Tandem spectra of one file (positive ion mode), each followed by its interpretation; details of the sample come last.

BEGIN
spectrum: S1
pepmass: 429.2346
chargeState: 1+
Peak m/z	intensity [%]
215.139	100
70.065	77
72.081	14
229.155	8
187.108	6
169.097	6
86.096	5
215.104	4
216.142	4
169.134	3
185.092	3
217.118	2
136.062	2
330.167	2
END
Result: C19H33N4O7+; most likely C19H32N4O7 as [M+H]+. No structure assigned. Likely class: Polypeptides. Observed at 1.4 min.
Fragment ions: 70.065 C4H8N+; 72.081 C4H10N+; 86.096 C5H12N+; 169.097 C8H13N2O2+; 187.108 C8H15N2O3+; 215.104 C9H15N2O4+; 215.139 C10H19N2O3+; 229.155 C11H21N2O3+
Possible structures for C19H32N4O7 [M+H]+ (probability): 0.22 CC(C)C(N)C(=O)NC(CC(=O)O)C(=O)N1CCCC1C(=O)NC(C(=O)O)C(C)C (in silico); 0.78 none of these

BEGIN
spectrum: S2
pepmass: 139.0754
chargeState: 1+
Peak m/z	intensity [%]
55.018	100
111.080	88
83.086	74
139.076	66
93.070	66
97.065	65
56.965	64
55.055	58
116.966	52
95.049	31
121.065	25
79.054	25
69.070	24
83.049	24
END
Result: The ion is C8H11O2+. Observed at 1.5 min.
Fragment ions: 55.018 C3H3O+ (loss of C5H8O); 55.055 C4H7+ (loss of C4H4O2); 69.070 C5H9+ (loss of C3H2O2); 79.054 C6H7+ (loss of C2H4O2); 83.049 C5H7O+ (loss of C3H4O); 83.086 C6H11+ (loss of C2O2); 93.070 C7H9+ (loss of CH2O2); 95.049 C6H7O+ (loss of C2H4O); 97.065 C6H9O+ (loss of C2H2O); 111.080 C7H11O+ (loss of CO); 121.065 C8H9O+ (loss of H2O); 139.076 precursor

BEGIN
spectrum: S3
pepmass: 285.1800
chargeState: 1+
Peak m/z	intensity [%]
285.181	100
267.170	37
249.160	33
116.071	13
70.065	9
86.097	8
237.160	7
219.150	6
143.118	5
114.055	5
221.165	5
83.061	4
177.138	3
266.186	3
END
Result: Best ion formula, uncertain: C14H25N2O4+. Observed at 1.5 min.
Fragment ions: 70.065 C4H8N+; 83.061 C4H7N2+; 86.097 C5H12N+; 114.055 C5H8NO2+; 116.071 C5H10NO2+; 143.118 C7H15N2O+; 177.138 C11H17N2+; 219.150 C13H19N2O+ (loss of CH6O3); 221.165 C13H21N2O+ (loss of CH2O2 + H2O); 237.160 C13H21N2O2+ (loss of CH4O2); 249.160 C14H21N2O2+ (loss of 2 H2O); 267.170 C14H23N2O3+ (loss of H2O); 285.181 precursor

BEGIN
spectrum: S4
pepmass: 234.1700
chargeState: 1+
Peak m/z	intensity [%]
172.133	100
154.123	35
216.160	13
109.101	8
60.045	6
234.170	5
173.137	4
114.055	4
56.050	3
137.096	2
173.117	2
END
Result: The ion is C11H24NO4+. Observed at 1.5 min.
Fragment ions: 60.045 C2H6NO+; 109.101 C8H13+; 154.123 C9H16NO+ (loss of C2H8O3); 172.133 C9H18NO2+ (loss of C2H6O2); 216.160 C11H22NO3+ (loss of H2O); 234.170 precursor

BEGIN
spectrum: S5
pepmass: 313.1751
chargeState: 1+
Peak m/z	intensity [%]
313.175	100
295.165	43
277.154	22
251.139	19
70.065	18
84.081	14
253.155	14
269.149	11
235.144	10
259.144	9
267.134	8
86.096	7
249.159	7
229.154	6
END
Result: The ion is C15H25N2O5+. Observed at 1.5 min.
Fragment ions: 70.065 C4H8N+; 84.081 C5H10N+; 86.096 C5H12N+; 229.154 C11H21N2O3+ (loss of C4H4O2); 235.144 C13H19N2O2+ (loss of C2H6O3); 249.159 C14H21N2O2+ (loss of CH2O2 + H2O); 251.139 C13H19N2O3+ (loss of C2H6O2); 253.155 C13H21N2O3+ (loss of C2H4O2); 259.144 C15H19N2O2+ (loss of 3 H2O); 267.134 C13H19N2O4+ (loss of C2H6O); 269.149 C13H21N2O4+ (loss of C2H4O); 277.154 C15H21N2O3+ (loss of 2 H2O); 295.165 C15H23N2O4+ (loss of H2O); 313.175 precursor

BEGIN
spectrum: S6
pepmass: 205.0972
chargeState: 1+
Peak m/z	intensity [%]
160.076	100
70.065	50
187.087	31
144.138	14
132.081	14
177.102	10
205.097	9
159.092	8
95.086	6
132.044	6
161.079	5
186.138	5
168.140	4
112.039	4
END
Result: The ion is C11H13N2O2+. Observed at 1.6 min.
Fragment ions: 70.065 C4H8N+; 95.086 C7H11+; 112.039 C5H6NO2+ (loss of C6H7N); 132.044 C8H6NO+ (loss of C3H7NO); 132.081 C9H10N+ (loss of C2H3NO2); 159.092 C10H11N2+ (loss of CH2O2); 160.076 C10H10NO+ (loss of CH3NO); 177.102 C10H13N2O+ (loss of CO); 187.087 C11H11N2O+ (loss of H2O); 205.097 precursor

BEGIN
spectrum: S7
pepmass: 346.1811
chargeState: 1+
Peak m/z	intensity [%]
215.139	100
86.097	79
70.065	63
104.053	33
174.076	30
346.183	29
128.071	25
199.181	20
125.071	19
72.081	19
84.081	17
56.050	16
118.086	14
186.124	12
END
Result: C15H28N3O4S+; most likely C15H27N3O4S as [M+H]+. No structure assigned. Observed at 1.6 min.
Fragment ions: 56.050 C3H6N+; 70.065 C4H8N+; 72.081 C4H10N+; 84.081 C5H10N+; 86.097 C5H12N+; 104.053 C4H10NS+; 118.086 C5H12NO2+; 125.071 C6H9N2O+; 128.071 C6H10NO2+; 174.076 C7H12NO4+; 186.124 C8H16N3O2+; 199.181 C11H23N2O+; 215.139 C10H19N2O3+; 346.183 precursor
Possible structures for C15H27N3O4S [M+H]+ (probability): 0.32 Met-Pro-Val, CSCCC(N)C(=O)N1CCCC1C(=O)NC(C(=O)O)C(C)C; 0.68 none of these

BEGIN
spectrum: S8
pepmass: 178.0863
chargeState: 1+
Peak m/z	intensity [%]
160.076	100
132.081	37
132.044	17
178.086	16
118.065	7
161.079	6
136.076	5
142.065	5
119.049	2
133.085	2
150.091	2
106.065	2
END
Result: C10H12NO2+; most likely C10H11NO2 as [M+H]+. No structure assigned. Observed at 1.6 min.
Fragment ions: 118.065 C8H8N+ (loss of C2H4O2); 132.044 C8H6NO+ (loss of C2H6O); 132.081 C9H10N+ (loss of CH2O2); 136.076 C8H10NO+ (loss of C2H2O); 142.065 C10H8N+ (loss of 2 H2O); 160.076 C10H10NO+ (loss of H2O); 178.086 precursor
Possible structures for C10H11NO2 [M+H]+ (probability): 0.09 3-(2-hydroxyethyl)-1,3-dihydroindol-2-one, O=C1Nc2ccccc2C1CCO; 0.08 3-hydroxy-1,3,4,5-tetrahydro-1-benzazepin-2-one, O=C1Nc2ccccc2CCC1O; 0.04 3a-Hydroxyfuroindoline, OC12CCOC1Nc1ccccc12; 0.03 CC1c2ccccc2NC(=O)C1O (in silico); 0.76 none of these

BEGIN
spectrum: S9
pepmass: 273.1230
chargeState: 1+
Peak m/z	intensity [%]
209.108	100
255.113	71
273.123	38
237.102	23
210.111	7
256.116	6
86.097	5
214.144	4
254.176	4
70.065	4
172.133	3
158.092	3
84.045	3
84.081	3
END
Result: C15H17N2O3+; most likely C15H16N2O3 as [M+H]+. No structure assigned. Likely class: Carboxylic acids and derivatives. Observed at 1.6 min.
Fragment ions: 86.097 C5H12N+; 209.108 C14H13N2+ (loss of CH2O2 + H2O); 237.102 C15H13N2O+ (loss of 2 H2O); 255.113 C15H15N2O2+ (loss of H2O); 273.123 precursor

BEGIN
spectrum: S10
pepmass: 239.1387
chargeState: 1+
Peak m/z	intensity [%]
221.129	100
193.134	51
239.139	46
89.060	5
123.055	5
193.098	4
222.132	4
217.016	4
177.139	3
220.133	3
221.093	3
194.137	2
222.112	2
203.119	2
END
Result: C12H19N2O3+; most likely C12H18N2O3 as [M+H]+. No structure assigned. Observed at 1.6 min.
Fragment ions: 123.055 C6H7N2O+; 193.098 C10H13N2O2+ (loss of C2H6O); 193.134 C11H17N2O+ (loss of CH2O2); 221.129 C12H17N2O2+ (loss of H2O); 239.139 precursor

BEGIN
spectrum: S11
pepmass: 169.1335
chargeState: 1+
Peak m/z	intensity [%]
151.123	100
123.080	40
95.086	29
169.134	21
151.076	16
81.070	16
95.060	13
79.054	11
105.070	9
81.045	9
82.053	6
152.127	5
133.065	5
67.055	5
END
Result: The ion is C9H17N2O+. Observed at 1.6 min.
Fragment ions: 67.055 C5H7+; 79.054 C6H7+ (loss of C3H10N2O); 81.045 C4H5N2+ (loss of C5H12O); 81.070 C6H9+ (loss of C3H8N2O); 95.060 C5H7N2+ (loss of C4H10O); 95.086 C7H11+ (loss of C2H6N2O); 105.070 C8H9+ (loss of CH8N2O); 123.080 C8H11O+ (loss of CH6N2); 151.123 C9H15N2+ (loss of H2O); 169.134 precursor

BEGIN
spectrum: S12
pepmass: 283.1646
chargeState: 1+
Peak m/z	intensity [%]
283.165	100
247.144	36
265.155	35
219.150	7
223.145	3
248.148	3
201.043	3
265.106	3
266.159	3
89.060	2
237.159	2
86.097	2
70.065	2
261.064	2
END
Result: C14H23N2O4+; most likely C14H22N2O4 as [M+H]+. No structure assigned. Observed at 1.6 min.
Fragment ions: 70.065 C4H8N+; 86.097 C5H12N+; 219.150 C13H19N2O+ (loss of CH2O2 + H2O); 223.145 C12H19N2O2+ (loss of C2H4O2); 237.159 C13H21N2O2+ (loss of CH2O2); 247.144 C14H19N2O2+ (loss of 2 H2O); 265.155 C14H21N2O3+ (loss of H2O); 283.165 precursor

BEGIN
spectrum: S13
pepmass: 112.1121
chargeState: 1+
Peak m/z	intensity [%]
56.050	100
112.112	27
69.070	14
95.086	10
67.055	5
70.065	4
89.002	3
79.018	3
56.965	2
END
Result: The ion is C7H14N+. Observed at 1.7 min.
Fragment ions: 56.050 C3H6N+ (loss of C4H8); 67.055 C5H7+ (loss of C2H7N); 69.070 C5H9+ (loss of C2H5N); 70.065 C4H8N+ (loss of C3H6); 95.086 C7H11+ (loss of NH3); 112.112 precursor

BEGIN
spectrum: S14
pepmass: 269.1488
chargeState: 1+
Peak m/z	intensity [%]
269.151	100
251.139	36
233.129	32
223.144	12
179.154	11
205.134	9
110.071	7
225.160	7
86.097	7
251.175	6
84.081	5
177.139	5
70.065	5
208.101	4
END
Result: C13H21N2O4+; most likely C13H20N2O4 as [M+H]+. No structure assigned. Observed at 1.7 min.
Fragment ions: 70.065 C4H8N+; 84.081 C5H10N+; 86.097 C5H12N+; 177.139 C11H17N2+ (loss of C2H4O4); 179.154 C11H19N2+ (loss of C2H2O4); 205.134 C12H17N2O+ (loss of CH2O2 + H2O); 223.144 C12H19N2O2+ (loss of CH2O2); 225.160 C12H21N2O2+ (loss of CO2); 233.129 C13H17N2O2+ (loss of 2 H2O); 251.139 C13H19N2O3+ (loss of H2O); 269.151 precursor

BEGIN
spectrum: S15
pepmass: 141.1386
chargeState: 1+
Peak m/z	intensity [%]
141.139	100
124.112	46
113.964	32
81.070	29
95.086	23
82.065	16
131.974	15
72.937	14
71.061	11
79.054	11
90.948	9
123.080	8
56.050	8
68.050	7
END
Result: The ion is C8H17N2+. Observed at 1.7 min.
Fragment ions: 56.050 C3H6N+ (loss of C5H11N); 68.050 C4H6N+ (loss of C4H11N); 71.061 C3H7N2+ (loss of C5H10); 81.070 C6H9+ (loss of C2H8N2); 82.065 C5H8N+ (loss of C3H9N); 95.086 C7H11+ (loss of CH6N2); 124.112 C8H14N+ (loss of NH3); 141.139 precursor

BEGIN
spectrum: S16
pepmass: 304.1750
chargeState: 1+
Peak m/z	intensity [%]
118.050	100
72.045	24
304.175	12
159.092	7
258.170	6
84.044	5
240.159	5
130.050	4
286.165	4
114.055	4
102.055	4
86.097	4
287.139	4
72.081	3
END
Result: Best ion formula, uncertain: C14H26NO6+. Observed at 1.7 min.
Fragment ions: 72.045 C3H6NO+; 84.044 C4H6NO+; 102.055 C4H8NO2+; 114.055 C5H8NO2+; 118.050 C4H8NO3+; 130.050 C5H8NO3+; 240.159 C13H22NO3+ (loss of CH2O2 + H2O); 258.170 C13H24NO4+ (loss of CH2O2); 286.165 C14H24NO5+ (loss of H2O); 304.175 precursor
Possible structures for C14H25NO6 [M+H]+ (probability): 0.22 CC(C)(C)OC(=O)CN(CC(=O)O)CC(=O)OC(C)(C)C; 0.78 none of these

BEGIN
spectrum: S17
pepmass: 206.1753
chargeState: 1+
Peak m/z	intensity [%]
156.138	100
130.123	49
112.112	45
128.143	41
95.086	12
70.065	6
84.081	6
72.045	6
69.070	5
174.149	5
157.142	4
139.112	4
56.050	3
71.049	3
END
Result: C10H24NO3+; most likely C10H23NO3 as [M+H]+. No structure assigned. Observed at 1.7 min.
Fragment ions: 69.070 C5H9+; 70.065 C4H8N+; 72.045 C3H6NO+; 84.081 C5H10N+; 95.086 C7H11+; 112.112 C7H14N+ (loss of C3H10O3); 128.143 C8H18N+ (loss of C2H6O3); 130.123 C7H16NO+ (loss of C3H8O2); 156.138 C9H18NO+ (loss of CH6O2); 174.149 C9H20NO2+ (loss of CH4O)

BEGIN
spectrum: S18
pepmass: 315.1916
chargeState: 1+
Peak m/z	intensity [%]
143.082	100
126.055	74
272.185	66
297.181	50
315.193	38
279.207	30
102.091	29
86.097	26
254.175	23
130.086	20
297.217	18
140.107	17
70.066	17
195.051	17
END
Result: Best ion formula, uncertain: C15H27N2O5+. Observed at 1.7 min.
Fragment ions: 70.066 C4H8N+; 86.097 C5H12N+; 102.091 C5H12NO+; 126.055 C6H8NO2+; 130.086 C6H12NO2+; 140.107 C8H14NO+; 143.082 C6H11N2O2+; 254.175 C14H24NO3+ (loss of CH3NO2); 272.185 C14H26NO4+ (loss of HNCO); 297.181 C15H25N2O4+ (loss of H2O); 315.193 precursor

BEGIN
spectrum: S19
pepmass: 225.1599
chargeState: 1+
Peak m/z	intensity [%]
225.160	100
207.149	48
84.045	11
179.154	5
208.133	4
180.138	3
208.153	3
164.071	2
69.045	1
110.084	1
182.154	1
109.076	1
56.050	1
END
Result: The ion is C12H21N2O2+. Observed at 1.7 min.
Fragment ions: 84.045 C4H6NO+; 179.154 C11H19N2+ (loss of CH2O2); 180.138 C11H18NO+ (loss of CH3NO); 207.149 C12H19N2O+ (loss of H2O); 208.133 C12H18NO2+ (loss of NH3); 225.160 precursor

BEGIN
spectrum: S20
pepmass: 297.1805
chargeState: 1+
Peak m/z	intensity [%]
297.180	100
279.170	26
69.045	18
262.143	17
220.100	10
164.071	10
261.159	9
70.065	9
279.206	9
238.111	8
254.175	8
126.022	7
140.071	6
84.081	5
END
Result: Best ion formula, uncertain: C15H25N2O4+. Observed at 1.8 min.
Fragment ions: 69.045 C3H5N2+; 70.065 C4H8N+; 84.081 C5H10N+; 140.071 C7H10NO2+; 164.071 C9H10NO2+; 254.175 C14H24NO3+ (loss of HNCO); 261.159 C15H21N2O2+ (loss of 2 H2O); 262.143 C15H20NO3+ (loss of H2O + NH3); 279.170 C15H23N2O3+ (loss of H2O); 297.180 precursor

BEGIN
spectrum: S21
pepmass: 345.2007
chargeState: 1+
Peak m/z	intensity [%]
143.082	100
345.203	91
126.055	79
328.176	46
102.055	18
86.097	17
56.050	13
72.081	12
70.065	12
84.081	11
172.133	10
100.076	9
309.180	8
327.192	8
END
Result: C16H29N2O6+; most likely C16H28N2O6 as [M+H]+. No structure assigned. Observed at 1.8 min.
Fragment ions: 56.050 C3H6N+; 70.065 C4H8N+; 72.081 C4H10N+; 84.081 C5H10N+; 86.097 C5H12N+; 100.076 C5H10NO+; 102.055 C4H8NO2+; 126.055 C6H8NO2+; 143.082 C6H11N2O2+; 172.133 C9H18NO2+; 309.180 C16H25N2O4+ (loss of 2 H2O); 327.192 C16H27N2O5+ (loss of H2O); 328.176 C16H26NO6+ (loss of NH3); 345.203 precursor

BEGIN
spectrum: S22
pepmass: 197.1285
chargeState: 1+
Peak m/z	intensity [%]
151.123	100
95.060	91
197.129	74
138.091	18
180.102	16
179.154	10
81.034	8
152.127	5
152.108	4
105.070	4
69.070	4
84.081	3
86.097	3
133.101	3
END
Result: The ion is C10H17N2O2+. Observed at 1.8 min.
Fragment ions: 81.034 C5H5O+; 95.060 C5H7N2+; 138.091 C8H12NO+ (loss of C2H5NO); 151.123 C9H15N2+ (loss of CH2O2); 152.108 C9H14NO+ (loss of CH3NO); 180.102 C10H14NO2+ (loss of NH3); 197.129 precursor

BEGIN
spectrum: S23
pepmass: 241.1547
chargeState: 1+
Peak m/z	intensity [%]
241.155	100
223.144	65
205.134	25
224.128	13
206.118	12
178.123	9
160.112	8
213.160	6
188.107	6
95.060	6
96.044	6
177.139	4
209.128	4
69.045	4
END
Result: C12H21N2O3+; most likely C12H20N2O3 as [M+H]+. No structure assigned. Observed at 1.8 min.
Fragment ions: 69.045 C3H5N2+; 95.060 C5H7N2+; 96.044 C5H6NO+; 160.112 C11H14N+ (loss of CH7NO3); 177.139 C11H17N2+ (loss of CH2O2 + H2O); 178.123 C11H16NO+ (loss of CH5NO2); 188.107 C12H14NO+ (loss of 2 H2O + NH3); 205.134 C12H17N2O+ (loss of 2 H2O); 206.118 C12H16NO2+ (loss of H2O + NH3); 209.128 C11H17N2O2+ (loss of CH4O); 213.160 C11H21N2O2+ (loss of CO); 223.144 C12H19N2O2+ (loss of H2O); 224.128 C12H18NO3+ (loss of NH3); 241.155 precursor

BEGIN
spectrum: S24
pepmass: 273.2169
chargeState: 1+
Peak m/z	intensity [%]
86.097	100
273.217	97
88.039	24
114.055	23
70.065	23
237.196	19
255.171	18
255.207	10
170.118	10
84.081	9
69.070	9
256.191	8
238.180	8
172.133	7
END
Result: C14H29N2O3+; most likely C14H28N2O3 as [M+H]+. No structure assigned. Likely class: Fatty Acyls. Observed at 1.8 min.
Fragment ions: 69.070 C5H9+; 70.065 C4H8N+; 84.081 C5H10N+; 86.097 C5H12N+; 88.039 C3H6NO2+; 114.055 C5H8NO2+; 170.118 C9H16NO2+; 172.133 C9H18NO2+; 237.196 C14H25N2O+ (loss of 2 H2O); 238.180 C14H24NO2+ (loss of H2O + NH3); 255.207 C14H27N2O2+ (loss of H2O); 256.191 C14H26NO3+ (loss of NH3); 273.217 precursor
Possible structures for C14H28N2O3 [M+H]+ (probability): 0.20 NCCCCCNC(=O)CCCCCCCC(=O)O (in silico); 0.80 none of these

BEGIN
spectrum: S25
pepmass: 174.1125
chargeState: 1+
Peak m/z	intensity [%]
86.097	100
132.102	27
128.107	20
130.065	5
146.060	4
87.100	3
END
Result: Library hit: N-acetyl-l-leucine; C8H15NO3; [M+H]+; CC(=O)NC(CC(C)C)C(=O)O. Alternative with the same formula: N-Acetyl-D-allo-isoleucine (CCC(C)C(N=C(C)O)C(=O)O). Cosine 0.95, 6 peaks. Observed at 1.8 min.
Fragment ions: 86.097 C5H12N+ (loss of C3H4O3); 128.107 C7H14NO+ (loss of CH2O2); 132.102 C6H14NO2+ (loss of C2H2O)

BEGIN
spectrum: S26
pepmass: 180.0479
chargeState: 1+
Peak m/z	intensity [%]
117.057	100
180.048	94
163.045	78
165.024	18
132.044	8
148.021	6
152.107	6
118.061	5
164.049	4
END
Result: C9H10NOS+; most likely C9H9NOS as [M+H]+. No structure assigned. Likely class: Indoles and derivatives. Observed at 1.9 min.
Fragment ions: 117.057 C8H7N+•; 132.044 C8H6NO+ (loss of CH4S); 148.021 C8H6NS+ (loss of CH4O); 163.045 C9H9NS+•; 165.024 C8H7NOS+•; 180.048 precursor
Possible structures for C9H9NOS [M+H]+ (probability): 0.20 3-methylsulfinyl-1H-indole, CS(=O)c1c[nH]c2ccccc12; 0.80 none of these

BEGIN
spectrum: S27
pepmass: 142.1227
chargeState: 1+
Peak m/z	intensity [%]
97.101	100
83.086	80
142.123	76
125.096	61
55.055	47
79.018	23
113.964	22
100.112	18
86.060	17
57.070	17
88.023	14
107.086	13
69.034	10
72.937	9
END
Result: The ion is C8H16NO+. Observed at 1.9 min.
Fragment ions: 55.055 C4H7+ (loss of C4H9NO); 57.070 C4H9+ (loss of C4H7NO); 69.034 C4H5O+ (loss of C4H11N); 83.086 C6H11+ (loss of C2H5NO); 86.060 C4H8NO+ (loss of C4H8); 97.101 C7H13+ (loss of CH3NO); 100.112 C6H14N+ (loss of C2H2O); 107.086 C8H11+ (loss of H2O + NH3); 125.096 C8H13O+ (loss of NH3); 142.123 precursor

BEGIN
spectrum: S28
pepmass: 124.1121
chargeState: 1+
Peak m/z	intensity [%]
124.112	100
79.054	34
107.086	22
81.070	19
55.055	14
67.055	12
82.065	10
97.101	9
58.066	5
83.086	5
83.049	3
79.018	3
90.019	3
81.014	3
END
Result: The ion is C8H14N+. Observed at 1.9 min.
Fragment ions: 55.055 C4H7+ (loss of C4H7N); 58.066 C3H8N+ (loss of C5H6); 67.055 C5H7+ (loss of C3H7N); 79.054 C6H7+ (loss of C2H7N); 81.070 C6H9+ (loss of C2H5N); 82.065 C5H8N+ (loss of C3H6); 83.086 C6H11+ (loss of C2H3N); 97.101 C7H13+ (loss of HCN); 107.086 C8H11+ (loss of NH3); 124.112 precursor

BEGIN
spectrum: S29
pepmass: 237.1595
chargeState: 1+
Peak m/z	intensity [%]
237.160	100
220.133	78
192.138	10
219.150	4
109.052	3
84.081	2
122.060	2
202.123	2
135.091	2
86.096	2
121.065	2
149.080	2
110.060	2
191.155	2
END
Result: The ion is C13H21N2O2+. Observed at 1.9 min.
Fragment ions: 192.138 C12H18NO+ (loss of CH3NO); 219.150 C13H19N2O+ (loss of H2O); 220.133 C13H18NO2+ (loss of NH3); 237.160 precursor

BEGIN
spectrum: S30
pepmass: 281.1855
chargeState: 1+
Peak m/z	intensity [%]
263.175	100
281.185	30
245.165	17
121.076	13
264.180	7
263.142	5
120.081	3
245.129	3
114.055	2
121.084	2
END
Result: The ion is C15H25N2O3+. Observed at 1.9 min.
Fragment ions: 121.076 C7H9N2+; 245.165 C15H21N2O+ (loss of 2 H2O); 263.175 C15H23N2O2+ (loss of H2O); 281.185 precursor

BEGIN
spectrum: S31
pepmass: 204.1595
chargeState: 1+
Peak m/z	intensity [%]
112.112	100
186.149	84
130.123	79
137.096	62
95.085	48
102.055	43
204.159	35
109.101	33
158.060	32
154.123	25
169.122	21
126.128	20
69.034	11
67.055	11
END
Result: The ion is C10H22NO3+. Observed at 2.0 min.
Fragment ions: 67.055 C5H7+; 69.034 C4H5O+; 95.085 C7H11+; 102.055 C4H8NO2+; 109.101 C8H13+ (loss of C2H9NO3); 112.112 C7H14N+ (loss of C3H8O3); 126.128 C8H16N+ (loss of C2H6O3); 130.123 C7H16NO+ (loss of C3H6O2); 137.096 C9H13O+ (loss of CH9NO2); 154.123 C9H16NO+ (loss of CH6O2); 169.122 C10H17O2+ (loss of H2O + NH3); 186.149 C10H20NO2+ (loss of H2O); 204.159 precursor

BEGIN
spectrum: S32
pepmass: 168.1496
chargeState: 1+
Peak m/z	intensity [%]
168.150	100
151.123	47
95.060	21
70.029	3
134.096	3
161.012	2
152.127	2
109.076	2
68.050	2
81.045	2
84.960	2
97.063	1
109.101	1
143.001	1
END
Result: C9H18N3+; most likely C9H17N3 as [M+H]+. No structure assigned. Observed at 2.0 min.
Fragment ions: 68.050 C4H6N+; 95.060 C5H7N2+ (loss of C4H11N); 109.076 C6H9N2+ (loss of C3H9N); 151.123 C9H15N2+ (loss of NH3); 168.150 precursor

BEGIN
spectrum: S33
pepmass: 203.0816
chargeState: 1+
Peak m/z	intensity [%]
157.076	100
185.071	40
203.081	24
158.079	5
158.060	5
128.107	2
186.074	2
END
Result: C11H11N2O2+; most likely C11H10N2O2 as [M+H]+. No structure assigned. Observed at 2.0 min.
Fragment ions: 157.076 C10H9N2+ (loss of CH2O2); 158.060 C10H8NO+ (loss of CH3NO); 185.071 C11H9N2O+ (loss of H2O); 203.081 precursor

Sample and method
Source given for the study: environmental samples
Instrument: Q Exactive
Preparation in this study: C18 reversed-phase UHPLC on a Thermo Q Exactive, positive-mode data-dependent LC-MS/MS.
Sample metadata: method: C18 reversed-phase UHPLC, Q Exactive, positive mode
Project: EMP 500 Metabolomics
Repository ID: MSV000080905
